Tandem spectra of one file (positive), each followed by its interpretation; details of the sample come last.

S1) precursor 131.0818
59.061 / 6% C2H7N2+ loss of C3H4O2
60.045 / 8% C2H6NO+ loss of C3H5NO
62.930 / 10%
72.081 / 13% C4H10N+ loss of CHNO2
85.040 / 10% C3H5N2O+ loss of C2H6O
85.076 / 100% C4H9N2+ loss of CH2O2
88.004 / 5%
89.940 / 5%
91.954 / 4%
121.966 / 12%
Result: Ion C5H11N2O2+, likely [M+H]+ of C5H10N2O2; structure open. Class: Carboxylic acids and derivatives. Confidence 0.81. RT 8.3 min.
Candidates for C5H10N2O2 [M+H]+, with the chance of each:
O=C(O)C1CCCNN1, p=0.12
1-amino-l-proline, NN1CCCC1C(=O)O, p=0.05
2-(ethyldiazenyl)propanoic acid, CCN=NC(C)C(=O)O, p=0.04
piperazine-2-carboxylic acid, O=C(O)C1CNCCN1, p=0.04
other, p=0.75

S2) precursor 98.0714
54.034 / 27% C3H4N+ loss of CH4N2
57.045 / 27% C2H5N2+ loss of C2H3N
81.045 / 91% C4H5N2+ loss of NH3
98.071 / 100% C4H8N3+ precursor
Result: Composition C4H8N3+; not identified further. Confidence 1.00. RT 8.3 min.

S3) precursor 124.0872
81.045 / 1% C4H5N2+ loss of C2H5N
82.065 / 1% C5H8N+ loss of CH2N2
83.061 / 7% C4H7N2+ loss of C2H3N
84.045 / 5%
84.064 / 1%
107.061 / 2% C6H7N2+ loss of NH3
124.087 / 100% C6H10N3+ precursor
Result: Composition C6H10N3+; not identified further. Confidence 0.96. RT 8.3 min.

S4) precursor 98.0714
54.034 / 24% C3H4N+ loss of CH4N2
57.045 / 33% C2H5N2+ loss of C2H3N
81.045 / 100% C4H5N2+ loss of NH3
82.048 / 8%
98.071 / 98% C4H8N3+ precursor
Result: Composition C4H8N3+; not identified further. Confidence 1.00. RT 8.3 min.

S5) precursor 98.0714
54.034 / 26% C3H4N+ loss of CH4N2
57.045 / 34% C2H5N2+ loss of C2H3N
81.045 / 96% C4H5N2+ loss of NH3
82.048 / 8%
98.071 / 100% C4H8N3+ precursor
Result: Composition C4H8N3+; not identified further. Confidence 1.00. RT 8.3 min.

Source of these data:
Sample origin: Homo sapiens
MS platform: Q Exactive
Method: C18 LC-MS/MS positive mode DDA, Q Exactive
Material: tooth crown (enamel and dentin)
Treatment: no bleaching (control)
Project: phase 3 300 human teeth samples
Keywords: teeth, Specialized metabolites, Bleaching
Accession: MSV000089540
